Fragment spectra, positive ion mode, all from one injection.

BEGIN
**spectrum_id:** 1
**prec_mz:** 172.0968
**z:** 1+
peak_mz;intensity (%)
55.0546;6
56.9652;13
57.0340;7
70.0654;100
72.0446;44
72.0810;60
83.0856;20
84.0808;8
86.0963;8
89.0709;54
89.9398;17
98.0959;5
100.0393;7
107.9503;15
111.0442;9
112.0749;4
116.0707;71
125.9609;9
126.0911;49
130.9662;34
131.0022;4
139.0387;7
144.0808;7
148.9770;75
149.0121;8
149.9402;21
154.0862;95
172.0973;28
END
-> Ion C8H14NO3+, likely [M+H]+ of C8H13NO3; structure open. (p = 0.91). tR 1.2 min.
Assigned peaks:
- 172.0973 = C8H14NO3+ precursor
- 154.0862 = C8H12NO2+ (loss of H2O)
- 126.0911 = C7H12NO+ (loss of CH2O2)
- 116.0707 = C5H10NO2+ (loss of C3H4O)
- 112.0749 = C6H10NO+ (loss of C2H4O2)
- 111.0442 = C6H7O2+ (loss of C2H7NO)
- 100.0393 = C4H6NO2+ (loss of C4H8O)
- 98.0959 = C6H12N+ (loss of C2H2O3)
- 86.0963 = C5H12N+ (loss of C3H2O3)
- 84.0808 = C5H10N+ (loss of C3H4O3)
- 83.0856 = C6H11+ (loss of C2H3NO3)
- 72.0810 = C4H10N+
- 72.0446 = C3H6NO+
- 70.0654 = C4H8N+
- 57.0340 = C3H5O+
- 55.0546 = C4H7+
Ranked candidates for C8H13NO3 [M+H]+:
- 1-propanoylproline, CCC(=O)N1CCCC1C(=O)O 0.14
- something else 0.86

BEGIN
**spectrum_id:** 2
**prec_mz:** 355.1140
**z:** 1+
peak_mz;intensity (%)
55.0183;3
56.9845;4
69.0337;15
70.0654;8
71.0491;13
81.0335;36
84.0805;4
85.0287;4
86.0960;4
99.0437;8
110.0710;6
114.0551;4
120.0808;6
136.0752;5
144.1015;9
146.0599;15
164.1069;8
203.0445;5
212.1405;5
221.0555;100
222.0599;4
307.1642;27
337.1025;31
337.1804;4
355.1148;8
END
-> Ion C15H19N2O8+, likely [M+H]+ of C15H18N2O8; structure open. (p = 0.92). tR 1.1 min.
Assigned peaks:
- 355.1148 = C15H19N2O8+ precursor
- 337.1025 = C15H17N2O7+ (loss of H2O)
- 221.0555 = C10H9N2O4+
- 203.0445 = C10H7N2O3+
- 164.1069 = C10H14NO+
- 146.0599 = C9H8NO+
- 144.1015 = C7H14NO2+
- 136.0752 = C8H10NO+
- 120.0808 = C8H10N+
- 99.0437 = C5H7O2+
- 86.0960 = C5H12N+
- 84.0805 = C5H10N+
- 81.0335 = C5H5O+
- 71.0491 = C4H7O+
- 70.0654 = C4H8N+
- 69.0337 = C4H5O+

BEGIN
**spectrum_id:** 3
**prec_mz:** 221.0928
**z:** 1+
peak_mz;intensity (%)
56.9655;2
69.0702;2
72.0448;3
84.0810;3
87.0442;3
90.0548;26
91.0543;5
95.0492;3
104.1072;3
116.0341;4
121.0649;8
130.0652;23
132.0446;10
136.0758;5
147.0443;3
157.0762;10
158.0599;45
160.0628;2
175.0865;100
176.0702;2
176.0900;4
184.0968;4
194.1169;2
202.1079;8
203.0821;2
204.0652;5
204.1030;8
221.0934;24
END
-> Ion C11H13N2O3+, likely [M+H]+ of C11H12N2O3; structure open. (p = 0.92). tR 1.0 min.
Assigned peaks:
- 221.0934 = C11H13N2O3+ precursor
- 204.0652 = C11H10NO3+ (loss of NH3)
- 175.0865 = C10H11N2O+ (loss of CH2O2)
- 158.0599 = C10H8NO+ (loss of CH5NO2)
- 157.0762 = C10H9N2+ (loss of CH2O2 + H2O)
- 136.0758 = C8H10NO+ (loss of C3H3NO2)
- 132.0446 = C8H6NO+ (loss of C3H7NO2)
- 130.0652 = C9H8N+ (loss of C2H5NO3)
- 121.0649 = C8H9O+
- 116.0341 = C4H6NO3+
- 91.0543 = C7H7+
- 90.0548 = C3H8NO2+
Ranked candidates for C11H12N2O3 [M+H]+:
- Oxindolylalanine, NC(CC1C(=O)Nc2ccccc21)C(=O)O 0.36
- O=C(O)C1CC2c3ccccc3NOC2N1 0.04
- 2-(3-amino-2-oxo-3,4-dihydro-1H-quinolin-4-yl)acetic acid, NC1C(=O)Nc2ccccc2C1CC(=O)O 0.04
- O=C(O)C1CC2(O)c3ccccc3NC2N1 0.03
- something else 0.53

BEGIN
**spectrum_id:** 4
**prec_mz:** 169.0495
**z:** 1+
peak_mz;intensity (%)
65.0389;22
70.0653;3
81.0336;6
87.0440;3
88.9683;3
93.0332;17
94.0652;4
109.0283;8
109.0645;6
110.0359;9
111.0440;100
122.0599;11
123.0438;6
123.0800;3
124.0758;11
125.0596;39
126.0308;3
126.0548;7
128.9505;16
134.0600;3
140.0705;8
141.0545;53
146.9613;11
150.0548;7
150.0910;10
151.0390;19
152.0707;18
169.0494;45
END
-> Ion C8H9O4+, likely [M+H]+ of C8H8O4; structure open. (p = 0.90). tR 1.2 min.
Assigned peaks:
- 169.0494 = C8H9O4+ precursor
- 151.0390 = C8H7O3+ (loss of H2O)
- 141.0545 = C7H9O3+ (loss of CO)
- 125.0596 = C7H9O2+ (loss of CO2)
- 123.0438 = C7H7O2+ (loss of CH2O2)
- 111.0440 = C6H7O2+ (loss of C2H2O2)
- 109.0283 = C6H5O2+ (loss of C2H4O2)
- 93.0332 = C6H5O+ (loss of C2H4O3)
- 81.0336 = C5H5O+ (loss of C3H4O3)
- 65.0389 = C5H5+

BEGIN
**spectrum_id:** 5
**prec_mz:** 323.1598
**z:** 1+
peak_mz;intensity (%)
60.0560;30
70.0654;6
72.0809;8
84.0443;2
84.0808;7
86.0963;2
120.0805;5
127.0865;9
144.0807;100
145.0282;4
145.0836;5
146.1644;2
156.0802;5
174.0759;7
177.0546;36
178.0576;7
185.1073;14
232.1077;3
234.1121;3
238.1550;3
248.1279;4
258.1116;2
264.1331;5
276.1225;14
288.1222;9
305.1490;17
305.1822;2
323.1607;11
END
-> Ion C16H23N2O5+, likely [M+H]+ of C16H22N2O5; structure open. (p = 0.94). tR 1.1 min.
Assigned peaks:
- 323.1607 = C16H23N2O5+ precursor
- 305.1490 = C16H21N2O4+ (loss of H2O)
- 288.1222 = C16H18NO4+ (loss of H2O + NH3)
- 276.1225 = C15H18NO4+ (loss of CH5NO)
- 248.1279 = C14H18NO3+ (loss of C2H5NO2)
- 185.1073 = C12H13N2+
- 177.0546 = C10H9O3+
- 174.0759 = C7H12NO4+
- 156.0802 = C11H10N+
- 145.0282 = C9H5O2+
- 144.0807 = C10H10N+
- 127.0865 = C6H11N2O+
- 120.0805 = C8H10N+
- 84.0808 = C5H10N+
- 72.0809 = C4H10N+
- 70.0654 = C4H8N+

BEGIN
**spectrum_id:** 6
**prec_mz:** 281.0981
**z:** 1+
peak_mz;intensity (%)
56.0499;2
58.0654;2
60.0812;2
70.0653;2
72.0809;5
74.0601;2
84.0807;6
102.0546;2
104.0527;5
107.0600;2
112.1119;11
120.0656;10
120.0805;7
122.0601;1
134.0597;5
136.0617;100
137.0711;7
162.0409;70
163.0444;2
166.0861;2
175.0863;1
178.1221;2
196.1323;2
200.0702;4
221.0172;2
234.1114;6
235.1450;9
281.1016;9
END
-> Ion C10H13N6O4+, likely [M+H]+ of C10H12N6O4; structure open. (p = 0.95). tR 0.9 min.
Assigned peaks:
- 281.1016 = C10H13N6O4+ precursor
- 162.0409 = C6H4N5O+
- 137.0711 = C7H9N2O+
- 136.0617 = C5H6N5+
- 120.0656 = C4H10NO3+
- 84.0807 = C5H10N+
- 72.0809 = C4H10N+
Ranked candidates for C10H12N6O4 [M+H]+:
- 3-hydroxy-2-(7H-purin-6-ylcarbamoylamino)butanoic acid, CC(O)C(NC(=O)Nc1ncnc2nc[nH]c12)C(=O)O 0.37
- something else 0.63

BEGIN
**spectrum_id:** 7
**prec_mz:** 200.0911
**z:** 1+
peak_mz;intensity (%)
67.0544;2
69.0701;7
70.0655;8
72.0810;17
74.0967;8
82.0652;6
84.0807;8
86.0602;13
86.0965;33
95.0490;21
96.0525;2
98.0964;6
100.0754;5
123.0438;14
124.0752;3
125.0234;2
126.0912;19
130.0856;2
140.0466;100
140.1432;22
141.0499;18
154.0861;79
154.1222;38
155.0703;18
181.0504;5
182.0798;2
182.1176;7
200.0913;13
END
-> The ion is C9H14NO4+. (p = 1.00). tR 0.9 min.
Assigned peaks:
- 200.0913 = C9H14NO4+ precursor
- 155.0703 = C8H11O3+ (loss of CH3NO)
- 154.0861 = C8H12NO2+ (loss of CH2O2)
- 140.0466 = C7H8O3+•
- 123.0438 = C7H7O2+ (loss of C2H7NO2)
- 95.0490 = C6H7O+
- 69.0701 = C5H9+

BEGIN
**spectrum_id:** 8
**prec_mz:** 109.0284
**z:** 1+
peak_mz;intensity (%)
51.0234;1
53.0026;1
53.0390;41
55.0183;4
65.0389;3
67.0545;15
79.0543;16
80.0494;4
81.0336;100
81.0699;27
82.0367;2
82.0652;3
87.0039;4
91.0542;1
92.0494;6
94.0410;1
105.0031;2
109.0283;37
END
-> The ion is C6H5O2+. (p = 1.00). tR 1.2 min.
Assigned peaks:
- 109.0283 = C6H5O2+ precursor
- 81.0336 = C5H5O+ (loss of CO)
- 53.0390 = C4H5+ (loss of C2O2)
Ranked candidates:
- 1,4-benzoquinone, O=C1C=CC(=O)C=C1 as [M+H]+ 0.27
- 5-Hydroxymethyl-2-furancarboxaldehyde, O=Cc1ccc(CO)o1 as [M+H-H2O]+ 0.10
- 1,2-Benzoquinone, O=C1C=CC=CC1=O as [M+H]+ 0.06
- something else 0.57

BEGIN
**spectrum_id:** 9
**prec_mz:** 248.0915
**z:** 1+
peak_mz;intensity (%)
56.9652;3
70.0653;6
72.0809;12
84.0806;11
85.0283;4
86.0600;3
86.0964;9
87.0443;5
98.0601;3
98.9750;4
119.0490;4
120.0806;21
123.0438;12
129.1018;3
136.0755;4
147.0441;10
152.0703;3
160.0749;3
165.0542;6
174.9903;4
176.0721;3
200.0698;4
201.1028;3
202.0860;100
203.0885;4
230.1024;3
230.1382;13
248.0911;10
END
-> Ion C13H14NO4+, likely [M+H]+ of C13H13NO4; structure open. (p = 0.82). tR 1.1 min.
Assigned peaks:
- 248.0911 = C13H14NO4+ precursor
- 202.0860 = C12H12NO2+ (loss of CH2O2)
- 200.0698 = C12H10NO2+ (loss of CH4O2)
- 165.0542 = C9H9O3+ (loss of C4H5NO)
- 147.0441 = C9H7O2+
- 136.0755 = C8H10NO+
- 123.0438 = C7H7O2+
- 120.0806 = C8H10N+
- 119.0490 = C8H7O+
- 87.0443 = C4H7O2+
- 84.0806 = C5H10N+
- 70.0653 = C4H8N+
Ranked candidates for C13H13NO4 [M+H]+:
- 2-(but-2-ynoylamino)-3-(4-hydroxyphenyl)propanoic acid, CC#CC(=O)NC(Cc1ccc(O)cc1)C(=O)O 0.22
- something else 0.78

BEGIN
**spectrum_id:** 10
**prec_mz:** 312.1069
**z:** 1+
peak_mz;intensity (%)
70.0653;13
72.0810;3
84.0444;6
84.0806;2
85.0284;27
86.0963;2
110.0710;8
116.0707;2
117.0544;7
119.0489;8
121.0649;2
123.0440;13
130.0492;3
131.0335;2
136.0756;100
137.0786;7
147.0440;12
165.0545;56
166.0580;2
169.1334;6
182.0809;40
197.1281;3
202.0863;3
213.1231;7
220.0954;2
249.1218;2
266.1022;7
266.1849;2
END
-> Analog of alpha-Glutamyl-Tyrosine (NC(CCC(=O)O)C(=O)NC(Cc1ccc(O)cc1)C(=O)O); mass difference +0.9840, +O -HN. That gives C14H17NO7 ([M+H]+). The scaffold is a hypothesis. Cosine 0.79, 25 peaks. tR 1.0 min.
Assigned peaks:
- 202.0863 = C12H12NO2+
- 182.0809 = C9H12NO3+
- 165.0545 = C9H9O3+
- 147.0440 = C9H7O2+
- 136.0756 = C8H10NO+
- 131.0335 = C5H7O4+
- 130.0492 = C5H8NO3+
- 123.0440 = C7H7O2+
- 121.0649 = C8H9O+
- 119.0489 = C8H7O+
- 117.0544 = C5H9O3+
- 116.0707 = C5H10NO2+
- 86.0963 = C5H12N+
- 85.0284 = C4H5O2+
- 84.0806 = C5H10N+
- 84.0444 = C4H6NO+

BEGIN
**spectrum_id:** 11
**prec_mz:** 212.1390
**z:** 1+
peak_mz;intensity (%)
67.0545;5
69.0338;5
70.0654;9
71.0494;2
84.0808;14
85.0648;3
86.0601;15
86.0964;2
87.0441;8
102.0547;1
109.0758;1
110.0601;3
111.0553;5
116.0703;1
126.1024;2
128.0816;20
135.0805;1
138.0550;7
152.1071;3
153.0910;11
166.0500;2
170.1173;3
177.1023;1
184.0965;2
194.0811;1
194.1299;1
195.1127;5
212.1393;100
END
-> The ion is C10H18N3O2+. (p = 0.99). tR 1.0 min.
Assigned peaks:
- 212.1393 = C10H18N3O2+ precursor
- 195.1127 = C10H15N2O2+ (loss of NH3)
- 177.1023 = C10H13N2O+ (loss of H2O + NH3)
- 170.1173 = C9H16NO2+ (loss of CH2N2)
- 153.0910 = C9H13O2+ (loss of CH5N3)
- 152.1071 = C9H14NO+ (loss of CH4N2O)
- 138.0550 = C7H8NO2+ (loss of C3H10N2)
- 135.0805 = C9H11O+ (loss of CH7N3O)
- 128.0816 = C5H10N3O+ (loss of C5H8O)
- 126.1024 = C6H12N3+ (loss of C4H6O2)
- 116.0703 = C5H10NO2+ (loss of C5H8N2)
- 111.0553 = C5H7N2O+
- 110.0601 = C6H8NO+
- 109.0758 = C6H9N2+
- 102.0547 = C4H8NO2+
- 87.0441 = C4H7O2+
- 86.0964 = C5H12N+
- 86.0601 = C4H8NO+
- 85.0648 = C5H9O+
- 84.0808 = C5H10N+
- 71.0494 = C4H7O+
- 70.0654 = C4H8N+
- 69.0338 = C4H5O+
- 67.0545 = C5H7+

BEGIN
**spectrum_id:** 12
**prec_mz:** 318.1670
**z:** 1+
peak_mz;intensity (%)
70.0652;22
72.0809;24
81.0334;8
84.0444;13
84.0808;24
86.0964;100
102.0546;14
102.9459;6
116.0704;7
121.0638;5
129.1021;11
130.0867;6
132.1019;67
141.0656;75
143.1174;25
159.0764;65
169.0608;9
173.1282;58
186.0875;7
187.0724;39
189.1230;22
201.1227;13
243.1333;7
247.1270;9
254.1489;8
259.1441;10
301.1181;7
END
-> Ion C13H24N3O6+, likely [M+H]+ of C13H23N3O6; structure open. (p = 0.96). tR 0.8 min.
Assigned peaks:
- 254.1489 = C12H20N3O3+ (loss of CH2O2 + H2O)
- 243.1333 = C11H19N2O4+ (loss of C2H5NO2)
- 201.1227 = C9H17N2O3+
- 189.1230 = C8H17N2O3+
- 186.0875 = C7H12N3O3+
- 173.1282 = C8H17N2O2+
- 169.0608 = C7H9N2O3+
- 159.0764 = C6H11N2O3+
- 143.1174 = C7H15N2O+
- 141.0656 = C6H9N2O2+
- 132.1019 = C6H14NO2+
- 130.0867 = C6H12NO2+
- 129.1021 = C6H13N2O+
- 116.0704 = C5H10NO2+
- 102.0546 = C4H8NO2+
- 86.0964 = C5H12N+
- 84.0808 = C5H10N+
- 84.0444 = C4H6NO+
- 81.0334 = C5H5O+
- 72.0809 = C4H10N+
- 70.0652 = C4H8N+

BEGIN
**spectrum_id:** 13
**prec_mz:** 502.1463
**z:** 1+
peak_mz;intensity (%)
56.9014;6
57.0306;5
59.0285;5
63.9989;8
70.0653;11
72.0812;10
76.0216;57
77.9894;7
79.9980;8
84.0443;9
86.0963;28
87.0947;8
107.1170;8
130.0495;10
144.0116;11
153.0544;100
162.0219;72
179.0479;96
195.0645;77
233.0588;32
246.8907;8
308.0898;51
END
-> Ion C20H28N3O10S+, likely [M+H]+ of C20H27N3O10S; structure open. Likely class: Carboxylic acids and derivatives. (p = 0.98). tR 1.0 min.
Assigned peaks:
- 308.0898 = C10H18N3O6S+
- 195.0645 = C10H11O4+
- 179.0479 = C5H11N2O3S+
- 162.0219 = C5H8NO3S+
- 153.0544 = C8H9O3+
- 144.0116 = C5H6NO2S+
- 130.0495 = C5H8NO3+
- 86.0963 = C5H12N+
- 84.0443 = C4H6NO+
- 76.0216 = C2H6NS+
- 72.0812 = C4H10N+
- 70.0653 = C4H8N+

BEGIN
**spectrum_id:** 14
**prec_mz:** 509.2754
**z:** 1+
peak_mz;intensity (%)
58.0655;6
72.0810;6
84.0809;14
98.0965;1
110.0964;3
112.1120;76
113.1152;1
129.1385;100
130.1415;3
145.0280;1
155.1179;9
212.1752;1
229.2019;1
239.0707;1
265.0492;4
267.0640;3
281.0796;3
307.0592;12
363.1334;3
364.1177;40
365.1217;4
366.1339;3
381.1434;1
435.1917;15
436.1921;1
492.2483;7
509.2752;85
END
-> Ion C28H37N4O5+, likely [M+H]+ of C28H36N4O5; structure open. (p = 0.98). tR 1.1 min.
Assigned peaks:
- 509.2752 = C28H37N4O5+ precursor
- 492.2483 = C28H34N3O5+ (loss of NH3)
- 435.1917 = C25H27N2O5+ (loss of C3H10N2)
- 364.1177 = C21H18NO5+
- 307.0592 = C18H11O5+
- 155.1179 = C8H15N2O+
- 129.1385 = C7H17N2+
- 112.1120 = C7H14N+
- 84.0809 = C5H10N+
- 72.0810 = C4H10N+
- 58.0655 = C3H8N+

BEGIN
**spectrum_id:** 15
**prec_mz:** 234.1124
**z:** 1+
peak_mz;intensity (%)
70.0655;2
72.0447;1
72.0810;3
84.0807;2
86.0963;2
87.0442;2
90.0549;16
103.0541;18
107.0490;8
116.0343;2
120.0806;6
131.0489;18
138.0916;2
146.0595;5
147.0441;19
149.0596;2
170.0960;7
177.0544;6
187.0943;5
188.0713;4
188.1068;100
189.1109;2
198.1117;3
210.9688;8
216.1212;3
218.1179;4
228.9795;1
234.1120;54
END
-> Ion C13H16NO3+, likely [M+H]+ of C13H15NO3; structure open. Likely class: Carboxylic acids and derivatives. (p = 0.78). tR 1.4 min.
Assigned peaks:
- 234.1120 = C13H16NO3+ precursor
- 188.1068 = C12H14NO+ (loss of CH2O2)
- 188.0713 = C11H10NO2+ (loss of C2H6O)
- 177.0544 = C10H9O3+ (loss of C3H7N)
- 170.0960 = C12H12N+ (loss of CH2O2 + H2O)
- 147.0441 = C9H7O2+ (loss of C4H9NO)
- 146.0595 = C9H8NO+ (loss of C4H8O2)
- 131.0489 = C9H7O+
- 120.0806 = C8H10N+
- 107.0490 = C7H7O+
- 103.0541 = C8H7+
- 90.0549 = C3H8NO2+
Ranked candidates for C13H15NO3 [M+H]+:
- 2-[[(E)-but-2-enoyl]amino]-3-phenylpropanoic acid, CC=CC(=O)NC(Cc1ccccc1)C(=O)O 0.11
- something else 0.89

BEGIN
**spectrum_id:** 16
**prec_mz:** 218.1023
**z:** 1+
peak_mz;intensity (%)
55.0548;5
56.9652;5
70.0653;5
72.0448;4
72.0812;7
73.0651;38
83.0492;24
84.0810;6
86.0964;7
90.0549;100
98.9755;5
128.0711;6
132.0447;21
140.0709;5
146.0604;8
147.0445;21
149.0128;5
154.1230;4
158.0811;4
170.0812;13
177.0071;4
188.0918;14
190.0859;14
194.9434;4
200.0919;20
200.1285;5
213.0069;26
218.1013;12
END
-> Ion C9H16NO5+, likely [M+H]+ of C9H15NO5; structure open. (p = 0.81). tR 1.3 min.
Assigned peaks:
- 218.1013 = C9H16NO5+ precursor
- 200.0919 = C9H14NO4+ (loss of H2O)
- 188.0918 = C8H14NO4+ (loss of CH2O)
- 170.0812 = C8H12NO3+ (loss of CH4O2)
- 158.0811 = C7H12NO3+ (loss of C2H4O2)
- 147.0445 = C9H7O2+ (loss of H9NO3)
- 146.0604 = C9H8NO+ (loss of H8O4)
- 140.0709 = C7H10NO2+ (loss of C2H6O3)
- 132.0447 = C8H6NO+ (loss of CH10O4)
- 128.0711 = C6H10NO2+ (loss of C3H6O3)
- 90.0549 = C3H8NO2+
- 86.0964 = C5H12N+
- 84.0810 = C5H10N+
- 83.0492 = C5H7O+
- 73.0651 = C4H9O+
- 72.0812 = C4H10N+
- 72.0448 = C3H6NO+
- 70.0653 = C4H8N+
- 55.0548 = C4H7+

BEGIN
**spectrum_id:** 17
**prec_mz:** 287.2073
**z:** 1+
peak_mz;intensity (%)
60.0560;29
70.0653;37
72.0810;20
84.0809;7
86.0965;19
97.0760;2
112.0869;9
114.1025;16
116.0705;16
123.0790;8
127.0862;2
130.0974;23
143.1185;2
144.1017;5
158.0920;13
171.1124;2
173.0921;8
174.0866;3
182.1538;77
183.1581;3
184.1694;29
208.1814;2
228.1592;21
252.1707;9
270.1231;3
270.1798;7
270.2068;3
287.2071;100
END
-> Ion C13H27N4O3+, likely [M+H]+ of C13H26N4O3; structure open. Likely class: Carboxylic acids and derivatives. (p = 0.96). tR 1.0 min.
Assigned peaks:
- 287.2071 = C13H27N4O3+ precursor
- 252.1707 = C13H22N3O2+ (loss of H2O + NH3)
- 228.1592 = C12H22NO3+ (loss of CH5N3)
- 184.1694 = C11H22NO+
- 182.1538 = C11H20NO+
- 174.0866 = C6H12N3O3+
- 173.0921 = C7H13N2O3+
- 158.0920 = C6H12N3O2+
- 144.1017 = C7H14NO2+
- 130.0974 = C5H12N3O+
- 123.0790 = C6H9N3+•
- 116.0705 = C5H10NO2+
- 114.1025 = C5H12N3+
- 112.0869 = C5H10N3+
- 86.0965 = C5H12N+
- 84.0809 = C5H10N+
- 72.0810 = C4H10N+
- 70.0653 = C4H8N+

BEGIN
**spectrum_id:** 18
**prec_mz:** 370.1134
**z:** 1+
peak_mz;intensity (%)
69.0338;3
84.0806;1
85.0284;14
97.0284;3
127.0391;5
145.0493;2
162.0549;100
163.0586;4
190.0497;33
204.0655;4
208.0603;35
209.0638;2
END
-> Ion C16H20NO9+, likely [M+H]+ of C16H19NO9; structure open. Likely class: Indoles and derivatives. (p = 1.00). tR 1.2 min.
Assigned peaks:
- 208.0603 = C10H10NO4+
- 204.0655 = C11H10NO3+
- 190.0497 = C10H8NO3+
- 162.0549 = C9H8NO2+
- 127.0391 = C6H7O3+
- 85.0284 = C4H5O2+
Ranked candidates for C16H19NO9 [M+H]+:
- 7-hydroxy-2-oxindole-3-acetic acid beta-glucoside, O=C(O)CC1C(=O)Nc2c(OC3OC(CO)C(O)C(O)C3O)cccc21 0.15
- something else 0.85

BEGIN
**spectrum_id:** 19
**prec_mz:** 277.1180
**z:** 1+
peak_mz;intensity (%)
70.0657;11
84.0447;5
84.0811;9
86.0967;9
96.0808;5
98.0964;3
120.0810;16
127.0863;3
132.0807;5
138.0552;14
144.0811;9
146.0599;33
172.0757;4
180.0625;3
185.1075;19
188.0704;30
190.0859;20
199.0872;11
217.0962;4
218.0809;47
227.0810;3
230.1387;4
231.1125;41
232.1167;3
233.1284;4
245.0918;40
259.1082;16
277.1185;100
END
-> Ion C14H17N2O4+, likely [M+H]+ of C14H16N2O4; structure open. (p = 0.97). tR 1.2 min.
Assigned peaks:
- 277.1185 = C14H17N2O4+ precursor
- 259.1082 = C14H15N2O3+ (loss of H2O)
- 245.0918 = C13H13N2O3+ (loss of CH4O)
- 233.1284 = C13H17N2O2+ (loss of CO2)
- 231.1125 = C13H15N2O2+ (loss of CH2O2)
- 227.0810 = C13H11N2O2+ (loss of CH6O2)
- 218.0809 = C12H12NO3+ (loss of C2H5NO)
- 217.0962 = C12H13N2O2+ (loss of C2H4O2)
- 199.0872 = C12H11N2O+ (loss of C2H6O3)
- 190.0859 = C11H12NO2+ (loss of C3H5NO2)
- 188.0704 = C11H10NO2+ (loss of C3H7NO2)
- 185.1075 = C12H13N2+ (loss of C2H4O4)
- 172.0757 = C11H10NO+
- 146.0599 = C9H8NO+
- 144.0811 = C10H10N+
- 138.0552 = C7H8NO2+
- 132.0807 = C9H10N+
- 127.0863 = C6H11N2O+
- 120.0810 = C8H10N+
- 98.0964 = C6H12N+
- 96.0808 = C6H10N+
- 86.0967 = C5H12N+
- 84.0811 = C5H10N+
- 84.0447 = C4H6NO+
- 70.0657 = C4H8N+

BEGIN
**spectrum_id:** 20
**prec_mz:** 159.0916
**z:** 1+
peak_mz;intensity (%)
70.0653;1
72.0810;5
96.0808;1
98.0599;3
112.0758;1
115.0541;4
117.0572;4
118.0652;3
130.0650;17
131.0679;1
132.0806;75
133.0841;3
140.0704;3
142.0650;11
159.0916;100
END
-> Ion C10H11N2+, likely [M+H]+ of C10H10N2; structure open. (p = 0.80). tR 0.8 min.
Assigned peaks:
- 159.0916 = C10H11N2+ precursor
- 142.0650 = C10H8N+ (loss of NH3)
- 132.0806 = C9H10N+ (loss of HCN)
- 130.0650 = C9H8N+ (loss of CH3N)
- 115.0541 = C9H7+ (loss of CH4N2)
Ranked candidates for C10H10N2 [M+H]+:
- 1,2,3,4-tetrahydropyrrolo[2,3-b]indole, c1ccc2c3c([nH]c2c1)NCC3 0.15
- something else 0.85

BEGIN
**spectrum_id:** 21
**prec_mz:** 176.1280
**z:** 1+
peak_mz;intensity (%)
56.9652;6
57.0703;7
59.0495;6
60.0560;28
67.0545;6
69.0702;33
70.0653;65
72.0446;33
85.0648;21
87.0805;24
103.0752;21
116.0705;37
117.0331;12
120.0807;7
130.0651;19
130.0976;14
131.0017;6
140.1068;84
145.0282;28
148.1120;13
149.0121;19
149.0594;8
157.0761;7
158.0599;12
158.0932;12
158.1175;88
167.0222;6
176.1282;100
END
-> Ion C8H18NO3+, likely [M+H]+ of C8H17NO3; structure open. (p = 0.99). tR 1.0 min.
Assigned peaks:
- 176.1282 = C8H18NO3+ precursor
- 158.1175 = C8H16NO2+ (loss of H2O)
- 140.1068 = C8H14NO+ (loss of 2 H2O)
- 116.0705 = C5H10NO2+ (loss of C3H8O)
- 103.0752 = C5H11O2+ (loss of C3H7NO)
- 87.0805 = C5H11O+ (loss of C3H7NO2)
- 85.0648 = C5H9O+ (loss of C3H9NO2)
- 72.0446 = C3H6NO+
- 70.0653 = C4H8N+
- 69.0702 = C5H9+
- 67.0545 = C5H7+
- 59.0495 = C3H7O+
- 57.0703 = C4H9+

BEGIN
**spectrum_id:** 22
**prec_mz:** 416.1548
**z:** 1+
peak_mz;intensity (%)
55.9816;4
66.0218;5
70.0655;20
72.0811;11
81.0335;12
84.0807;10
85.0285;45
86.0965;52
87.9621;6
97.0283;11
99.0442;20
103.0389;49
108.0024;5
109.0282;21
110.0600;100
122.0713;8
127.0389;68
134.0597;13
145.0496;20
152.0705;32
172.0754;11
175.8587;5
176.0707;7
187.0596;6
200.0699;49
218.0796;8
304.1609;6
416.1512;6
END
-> The ion is C18H26NO10+. Likely class: Saccharolipids. (p = 1.00). tR 1.3 min.
Assigned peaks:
- 416.1512 = C18H26NO10+ precursor
- 200.0699 = C12H10NO2+
- 187.0596 = C8H11O5+
- 176.0707 = C10H10NO2+
- 172.0754 = C11H10NO+
- 152.0705 = C8H10NO2+
- 145.0496 = C6H9O4+
- 134.0597 = C8H8NO+
- 127.0389 = C6H7O3+
- 110.0600 = C6H8NO+
- 109.0282 = C6H5O2+
- 103.0389 = C4H7O3+
- 99.0442 = C5H7O2+
- 97.0283 = C5H5O2+
- 86.0965 = C5H12N+
- 85.0285 = C4H5O2+
- 84.0807 = C5H10N+
- 81.0335 = C5H5O+
- 72.0811 = C4H10N+
- 70.0655 = C4H8N+

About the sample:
Source given for the study: C57BL/6N
Mass spectrometer: Q Exactive
Material: control food
Latitude and longitude as deposited: 42.06 N, 87.67 W
Time: surgery
Method: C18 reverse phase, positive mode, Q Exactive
Extract: methanol-water (1:1)
Data set: ONR Primary - Stool
MassIVE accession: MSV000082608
